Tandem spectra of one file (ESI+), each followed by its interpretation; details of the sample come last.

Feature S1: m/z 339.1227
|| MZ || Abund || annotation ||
|| 69.033 || 6 || C4H5O+ ||
|| 81.033 || 20 || C5H5O+ ||
|| 85.028 || 6 || C4H5O2+ ||
|| 117.033 || 15 || C8H5O+ ||
|| 129.070 || 12 || C10H9+ ||
|| 135.044 || 47 || C8H7O2+ ||
|| 137.060 || 56 || C8H9O2+ ||
|| 145.028 || 75 || C9H5O2+ ||
|| 147.044 || 7 || C9H7O2+ ||
|| 149.060 || 15 || C9H9O2+ ||
|| 157.065 || 18 || C11H9O+ ||
|| 177.055 || 100 || C10H9O3+ ||
|| 185.059 || 20 || C12H9O2+ ||
|| 187.076 || 22 || C12H11O2+ ||
|| 189.091 || 7 || C12H13O2+ ||
|| 215.070 || 7 || C13H11O3+ ||
|| 219.080 || 7 || C16H11O+ ||
|| 231.081 || 7 ||  ||
|| 247.076 || 8 || C17H11O2+ (C3H8O3 lost) ||
|| 261.091 || 8 || C18H13O2+ (C2H6O3 lost) ||
|| 263.107 || 9 || C18H15O2+ (C2H4O3 lost) ||
|| 289.086 || 10 || C19H13O3+ (CH6O2 lost) ||
What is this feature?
The ion is C20H19O5+. RT = 383 s

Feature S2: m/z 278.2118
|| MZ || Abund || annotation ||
|| 58.065 || 16 || C3H8N+ ||
|| 60.045 || 43 || C2H6NO+ ||
|| 67.055 || 11 || C5H7+ ||
|| 69.070 || 16 || C5H9+ ||
|| 72.081 || 11 || C4H10N+ ||
|| 79.055 || 13 || C6H7+ ||
|| 81.070 || 41 || C6H9+ ||
|| 84.081 || 79 || C5H10N+ ||
|| 91.055 || 10 || C7H7+ ||
|| 93.070 || 100 || C7H9+ ||
|| 95.086 || 22 || C7H11+ ||
|| 97.065 || 25 || C6H9O+ ||
|| 105.070 || 20 || C8H9+ ||
|| 107.086 || 91 || C8H11+ ||
|| 109.102 || 24 || C8H13+ ||
|| 119.086 || 14 || C9H11+ ||
|| 121.102 || 16 || C9H13+ ||
|| 123.118 || 11 || C9H15+ ||
|| 133.102 || 10 ||  ||
|| 135.118 || 65 ||  ||
|| 145.102 || 13 ||  ||
|| 159.118 || 9 ||  ||
Annotation?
The ion is C17H28NO2+. RT = 385 s

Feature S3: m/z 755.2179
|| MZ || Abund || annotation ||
|| 145.029 || 15 || C9H5O2+ ||
|| 177.055 || 100 || C10H9O3+ ||
|| 271.060 || 5 || C15H11O5+ ||
|| 283.061 || 2 ||  ||
|| 295.061 || 4 ||  ||
|| 313.071 || 69 || C17H13O6+ ||
|| 337.071 || 3 ||  ||
|| 379.081 || 2 ||  ||
|| 397.092 || 2 ||  ||
|| 415.102 || 5 || C21H19O9+ ||
|| 433.113 || 3 ||  ||
Identity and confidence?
C37H39O17+; most likely C37H38O17 as [M+H]+. No structure assigned. Class: Flavonoids. RT = 386 s.
Candidates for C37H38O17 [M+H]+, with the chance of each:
  COc1cc(C=CC(=O)OCC2OC(c3c(O)cc4oc(-c5ccc(O)cc5)cc(=O)c4c3O)C(OC3OC(C)C(O)C(O)C3O)C(O)C2O)ccc1O (in silico) (0.09)
  COc1cc(C=CC(=O)OCC2OC(c3c(O)cc(O)c4c(=O)cc(-c5ccc(O)cc5)oc34)C(OC3OC(C)C(O)C(O)C3O)C(O)C2O)ccc1O (in silico) (0.06)
  something else (0.85)

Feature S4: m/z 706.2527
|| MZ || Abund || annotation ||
|| 137.063 || 100 ||  ||
|| 149.062 || 11 ||  ||
|| 161.063 || 8 ||  ||
|| 167.075 || 18 ||  ||
|| 175.079 || 29 ||  ||
|| 177.058 || 10 || C5H7F2N4O+ ||
|| 181.088 || 10 ||  ||
|| 187.079 || 6 ||  ||
|| 189.095 || 9 ||  ||
|| 191.074 || 14 || C6H9F2N4O+ ||
|| 192.081 || 6 ||  ||
|| 209.083 || 7 ||  ||
|| 217.090 || 9 || C8H11F2N4O+ ||
|| 238.745 || 5 ||  ||
|| 358.235 || 5 ||  ||
|| 478.528 || 5 ||  ||
|| 637.510 || 6 ||  ||
|| 668.908 || 5 ||  ||
What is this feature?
C37H34F2N9O2S+ fits the precursor and fragments; [M+H]+ of C37H33F2N9O2S. Structure not assigned. RT = 388 s

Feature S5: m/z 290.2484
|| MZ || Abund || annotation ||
|| 57.070 || 4 ||  ||
|| 67.054 || 5 || C5H7+ ||
|| 69.070 || 5 || C5H9+ ||
|| 70.065 || 18 || C4H8N+ ||
|| 72.081 || 12 || C4H10N+ ||
|| 81.070 || 5 || C6H9+ ||
|| 83.049 || 5 || C5H7O+ ||
|| 85.065 || 86 || C5H9O+ ||
|| 93.070 || 11 || C7H9+ ||
|| 105.070 || 4 ||  ||
|| 107.085 || 7 || C8H11+ ||
|| 109.101 || 8 || C8H13+ ||
|| 119.085 || 4 ||  ||
|| 121.101 || 14 || C9H13+ ||
|| 122.096 || 100 || C8H12N+ ||
|| 124.112 || 7 || C8H14N+ ||
|| 137.120 || 29 ||  ||
|| 138.128 || 43 || C9H16N+ ||
|| 150.128 || 24 || C10H16N+ ||
|| 205.050 || 4 ||  ||
|| 206.191 || 7 || C14H24N+ (C5H8O lost) ||
|| 290.249 || 4 || C19H32NO+ precursor ||
Best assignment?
Ion formula probably C19H32NO+. RT = 388 s

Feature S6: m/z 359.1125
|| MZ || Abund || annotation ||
|| 103.054 || 5 || C8H7+ ||
|| 105.070 || 6 || C8H9+ ||
|| 107.049 || 6 || C7H7O+ ||
|| 121.065 || 4 || C8H9O+ ||
|| 131.049 || 6 || C9H7O+ ||
|| 133.065 || 22 || C9H9O+ ||
|| 136.052 || 4 ||  ||
|| 137.060 || 100 || C8H9O2+ ||
|| 145.065 || 4 ||  ||
|| 147.044 || 7 || C9H7O2+ ||
|| 147.080 || 6 || C10H11O+ ||
|| 149.060 || 4 || C9H9O2+ ||
|| 151.075 || 80 || C9H11O2+ ||
|| 163.076 || 6 || C10H11O2+ ||
|| 165.055 || 33 || C9H9O3+ ||
|| 165.091 || 6 || C10H13O2+ ||
|| 167.070 || 4 ||  ||
|| 177.091 || 22 || C11H13O2+ ||
|| 181.050 || 4 || C9H9O4+ ||
|| 189.091 || 5 || C12H13O2+ ||
|| 192.042 || 8 ||  ||
|| 207.066 || 18 || C11H11O4+ ||
Best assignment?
Ion formula probably C19H19O7+. RT = 389 s

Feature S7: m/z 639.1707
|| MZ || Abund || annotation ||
|| 119.049 || 7 || C8H7O+ ||
|| 147.044 || 13 || C9H7O2+ ||
|| 175.039 || 55 || C10H7O3+ ||
|| 207.065 || 100 || C11H11O4+ ||
|| 283.060 || 5 || C16H11O5+ ||
|| 295.060 || 4 || C17H11O5+ ||
|| 313.071 || 71 || C17H13O6+ ||
|| 337.069 || 2 ||  ||
|| 379.081 || 2 ||  ||
|| 397.092 || 3 ||  ||
|| 415.102 || 3 ||  ||
Which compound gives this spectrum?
C32H31O14+; most likely C32H30O14 as [M+H]+. No structure assigned. RT = 390 s.
Candidates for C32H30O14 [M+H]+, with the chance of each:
  COc1cc(C=CC(=O)OC2C(c3c(O)cc4oc(-c5ccc(O)cc5)cc(=O)c4c3O)OC(CO)C(O)C2O)cc(OC)c1O (0.44)
  COc1cc(C=CC(=O)Oc2cc3oc(-c4ccc(O)cc4)cc(=O)c3c(O)c2C2OC(CO)C(O)C(O)C2O)cc(OC)c1O (0.04)
  something else (0.52)

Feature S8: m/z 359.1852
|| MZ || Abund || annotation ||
|| 103.054 || 3 || C8H7+ ||
|| 105.070 || 4 || C8H9+ ||
|| 107.049 || 2 || C7H7O+ ||
|| 121.065 || 5 || C8H9O+ ||
|| 131.049 || 5 || C9H7O+ ||
|| 133.065 || 23 || C9H9O+ ||
|| 136.052 || 6 ||  ||
|| 137.060 || 100 || C8H9O2+ ||
|| 145.065 || 4 || C10H9O+ ||
|| 146.073 || 4 ||  ||
|| 147.081 || 5 || C10H11O+ ||
|| 150.068 || 2 ||  ||
|| 151.076 || 83 || C9H11O2+ ||
|| 163.075 || 6 || C10H11O2+ ||
|| 165.091 || 7 || C10H13O2+ ||
|| 177.091 || 24 || C11H13O2+ ||
|| 189.091 || 3 || C12H13O2+ ||
|| 203.107 || 3 || C13H15O2+ ||
Identity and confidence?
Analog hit: Secoisolariciresinol | COc1cc(CC(CO)C(CO)Cc2ccc(O)c(OC)c2)ccc1O | [M+H-H2O]+ | delta +14.0157 | +CH2. That gives C21H27O5+. Suggests one more CH2 (methylated form or homolog). Treat the relationship as a lead only. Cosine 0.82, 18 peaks. RT = 391 s

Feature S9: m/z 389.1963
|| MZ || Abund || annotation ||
|| 133.065 || 6 || C9H9O+ ||
|| 137.060 || 100 || C8H9O2+ ||
|| 151.075 || 5 || C9H11O2+ ||
|| 161.060 || 3 ||  ||
|| 163.075 || 5 || C10H11O2+ ||
|| 165.091 || 2 ||  ||
|| 166.063 || 10 || C9H10O3+• ||
|| 176.084 || 3 ||  ||
|| 177.091 || 4 ||  ||
|| 181.086 || 52 || C10H13O3+ ||
|| 189.091 || 5 || C12H13O2+ ||
|| 193.086 || 3 ||  ||
|| 203.107 || 2 ||  ||
|| 207.102 || 7 || C12H15O3+ ||
What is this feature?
C22H29O6+; most likely C22H28O6 as [M+H]+. No structure assigned. RT = 391 s.
Candidates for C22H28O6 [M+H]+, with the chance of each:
  COc1cc(CC2COCC2Cc2cc(OC)c(OC)c(OC)c2)ccc1O (0.33)
  something else (0.67)

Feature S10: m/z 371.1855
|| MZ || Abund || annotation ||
|| 101.060 || 10 || C5H9O2+ ||
|| 111.044 || 9 || C6H7O2+ ||
|| 129.054 || 5 || C6H9O3+ ||
|| 131.049 || 5 || C9H7O+ ||
|| 133.065 || 16 || C9H9O+ ||
|| 135.044 || 7 || C8H7O2+ ||
|| 137.060 || 100 || C8H9O2+ ||
|| 147.080 || 5 || C10H11O+ ||
|| 151.076 || 15 || C9H11O2+ ||
|| 161.060 || 5 || C10H9O2+ ||
|| 163.075 || 9 || C10H11O2+ ||
|| 166.062 || 21 || C9H10O3+• ||
|| 167.070 || 11 || C9H11O3+ ||
|| 174.068 || 5 ||  ||
|| 175.076 || 8 || C11H11O2+ ||
|| 176.083 || 6 ||  ||
|| 177.091 || 12 || C11H13O2+ ||
|| 181.086 || 63 || C10H13O3+ ||
|| 187.075 || 6 || C12H11O2+ ||
|| 189.092 || 7 || C12H13O2+ ||
|| 193.086 || 6 || C11H13O3+ ||
|| 207.102 || 13 || C12H15O3+ ||
What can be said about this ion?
The ion is C22H27O5+. May be an in-source fragment. RT = 392 s

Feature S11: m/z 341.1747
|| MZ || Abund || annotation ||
|| 103.054 || 4 ||  ||
|| 105.070 || 5 || C8H9+ ||
|| 107.049 || 4 ||  ||
|| 121.065 || 9 || C8H9O+ ||
|| 131.049 || 7 || C9H7O+ ||
|| 133.065 || 35 || C9H9O+ ||
|| 136.052 || 13 || C8H8O2+• ||
|| 137.060 || 100 || C8H9O2+ ||
|| 145.065 || 4 ||  ||
|| 146.073 || 6 ||  ||
|| 147.081 || 7 || C10H11O+ ||
|| 150.068 || 5 ||  ||
|| 151.075 || 92 || C9H11O2+ ||
|| 154.123 || 23 ||  ||
|| 163.075 || 13 || C10H11O2+ ||
|| 165.091 || 12 || C10H13O2+ ||
|| 171.149 || 6 ||  ||
|| 175.076 || 5 || C11H11O2+ ||
|| 177.091 || 36 || C11H13O2+ ||
|| 187.076 || 4 || C12H11O2+ ||
|| 189.091 || 11 || C12H13O2+ ||
|| 203.107 || 6 || C13H15O2+ ||
Which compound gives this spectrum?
The ion is C21H25O4+. RT = 392 s

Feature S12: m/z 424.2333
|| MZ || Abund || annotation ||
|| 133.065 || 5 || C9H9O+ ||
|| 137.060 || 100 || C8H9O2+ ||
|| 151.075 || 5 || C9H11O2+ ||
|| 163.076 || 3 ||  ||
|| 165.091 || 3 ||  ||
|| 166.063 || 7 ||  ||
|| 171.080 || 2 ||  ||
|| 175.075 || 2 ||  ||
|| 177.091 || 4 ||  ||
|| 181.086 || 66 || C10H13O3+ ||
|| 189.091 || 7 || C12H13O2+ ||
|| 193.086 || 3 ||  ||
|| 195.102 || 3 ||  ||
|| 203.107 || 6 || C13H15O2+ ||
|| 207.102 || 11 || C12H15O3+ ||
|| 340.169 || 2 ||  ||
|| 356.163 || 4 ||  ||
What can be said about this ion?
C22H34NO7+; most likely C22H30O7 as [M+NH4]+. No structure assigned. Class: Dibenzylbutane lignans. RT = 392 s.
Candidates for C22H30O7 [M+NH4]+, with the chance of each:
  COc1cc(CC(CO)C(CO)Cc2cc(OC)c(OC)c(OC)c2)ccc1O (in silico) (0.20)
  something else (0.80)

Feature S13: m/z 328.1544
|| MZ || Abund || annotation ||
|| 91.054 || 2 ||  ||
|| 93.070 || 4 || C7H9+ ||
|| 103.054 || 3 ||  ||
|| 121.065 || 48 || C8H9O+ ||
|| 163.076 || 11 || C10H11O2+ ||
|| 176.048 || 2 ||  ||
|| 191.070 || 100 || C11H11O3+ ||
What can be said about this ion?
The ion is C19H22NO4+. Class: Cinnamic acids and derivatives. RT = 398 s

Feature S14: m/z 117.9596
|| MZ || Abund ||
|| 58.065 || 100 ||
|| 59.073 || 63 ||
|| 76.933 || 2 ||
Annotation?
Unknown. RT = 407 s

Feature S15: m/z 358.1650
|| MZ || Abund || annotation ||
|| 93.070 || 7 || C7H9+ ||
|| 120.911 || 3 ||  ||
|| 121.065 || 33 || C8H9O+ ||
|| 145.029 || 7 || C9H5O2+ ||
|| 162.067 || 6 ||  ||
|| 177.055 || 12 || C10H9O3+ ||
|| 178.062 || 3 ||  ||
|| 189.055 || 3 ||  ||
|| 189.912 || 3 ||  ||
|| 190.063 || 32 || C11H10O3+• ||
|| 191.034 || 9 || C10H7O4+ ||
|| 191.070 || 5 || C11H11O3+ ||
|| 193.086 || 24 || C11H13O3+ ||
|| 206.057 || 10 || C11H10O4+• ||
|| 221.081 || 100 || C12H13O4+ ||
|| 355.163 || 3 ||  ||
What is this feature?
The ion is C20H24NO5+. Class: Cinnamic acids and derivatives. RT = 410 s

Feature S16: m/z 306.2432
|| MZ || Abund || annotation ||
|| 70.065 || 4 ||  ||
|| 72.081 || 2 ||  ||
|| 93.070 || 3 ||  ||
|| 95.073 || 3 ||  ||
|| 98.060 || 4 ||  ||
|| 122.096 || 100 || C8H12N+ ||
|| 136.112 || 3 ||  ||
|| 137.120 || 34 ||  ||
|| 138.127 || 8 || C9H16N+ ||
|| 150.127 || 4 ||  ||
|| 220.037 || 8 ||  ||
|| 235.060 || 9 ||  ||
|| 274.217 || 41 || C18H28NO+ (CH4O lost) ||
|| 274.250 || 2 ||  ||
Identity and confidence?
The ion is C19H32NO2+. RT = 413 s

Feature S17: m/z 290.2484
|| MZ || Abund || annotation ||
|| 69.070 || 2 ||  ||
|| 70.065 || 6 || C4H8N+ ||
|| 72.081 || 4 || C4H10N+ ||
|| 79.054 || 2 ||  ||
|| 81.070 || 13 || C6H9+ ||
|| 84.081 || 6 || C5H10N+ ||
|| 93.070 || 4 || C7H9+ ||
|| 95.073 || 3 ||  ||
|| 105.070 || 2 ||  ||
|| 107.086 || 4 || C8H11+ ||
|| 122.097 || 100 || C8H12N+ ||
|| 124.112 || 5 || C8H14N+ ||
|| 135.117 || 2 ||  ||
|| 136.112 || 3 ||  ||
|| 137.120 || 30 ||  ||
|| 138.128 || 23 || C9H16N+ ||
|| 150.128 || 6 || C10H16N+ ||
|| 290.249 || 7 || C19H32NO+ precursor ||
Annotation?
Ion formula probably C19H32NO+. RT = 413 s

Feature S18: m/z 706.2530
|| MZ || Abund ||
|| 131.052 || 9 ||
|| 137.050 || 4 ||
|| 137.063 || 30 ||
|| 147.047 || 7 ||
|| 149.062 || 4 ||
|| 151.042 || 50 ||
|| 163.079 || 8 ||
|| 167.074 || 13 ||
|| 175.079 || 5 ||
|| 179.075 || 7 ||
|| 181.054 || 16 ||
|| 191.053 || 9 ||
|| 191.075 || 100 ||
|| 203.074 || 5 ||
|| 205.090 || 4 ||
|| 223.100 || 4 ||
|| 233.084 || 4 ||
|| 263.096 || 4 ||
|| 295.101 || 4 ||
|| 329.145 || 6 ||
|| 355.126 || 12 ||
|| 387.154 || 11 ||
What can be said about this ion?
Not annotated. RT = 413 s

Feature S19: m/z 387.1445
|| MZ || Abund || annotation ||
|| 103.054 || 3 ||  ||
|| 107.049 || 3 ||  ||
|| 131.049 || 8 || C9H7O+ ||
|| 137.060 || 100 || C8H9O2+ ||
|| 143.049 || 3 ||  ||
|| 145.065 || 3 ||  ||
|| 151.039 || 16 || C8H7O3+ ||
|| 163.075 || 4 ||  ||
|| 167.071 || 16 || C9H11O3+ ||
|| 173.060 || 6 || C11H9O2+ ||
|| 181.050 || 23 || C9H9O4+ ||
|| 181.086 || 7 || C10H13O3+ ||
|| 191.070 || 16 || C11H11O3+ ||
Identity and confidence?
The ion is C21H23O7+. RT = 414 s

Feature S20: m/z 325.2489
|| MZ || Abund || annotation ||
|| 67.054 || 10 || C5H7+ ||
|| 67.918 || 2 ||  ||
|| 69.070 || 8 || C5H9+ ||
|| 95.085 || 3 ||  ||
|| 109.101 || 21 || C8H13+ ||
|| 135.044 || 5 || C8H7O2+ ||
|| 137.096 || 6 || C9H13O+ ||
|| 151.075 || 5 || C9H11O2+ ||
|| 154.123 || 100 || C9H16NO+ ||
|| 163.039 || 5 || C9H7O3+ ||
|| 171.150 || 18 || C9H19N2O+ ||
|| 171.886 || 3 ||  ||
|| 173.060 || 3 ||  ||
|| 300.165 || 2 ||  ||
Identity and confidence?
C18H33N2O3+; most likely C18H32N2O3 as [M+H]+. No structure assigned. RT = 417 s

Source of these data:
Organism: Piper
Instrument: Orbitrap ID-X
Preparation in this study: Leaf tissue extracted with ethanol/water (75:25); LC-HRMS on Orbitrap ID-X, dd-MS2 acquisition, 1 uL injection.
Material: leaf
Method: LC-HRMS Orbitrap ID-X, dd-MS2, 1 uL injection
Extract: ethanol/water 75:25
Study: Piper Plants LC-HRMS Screening
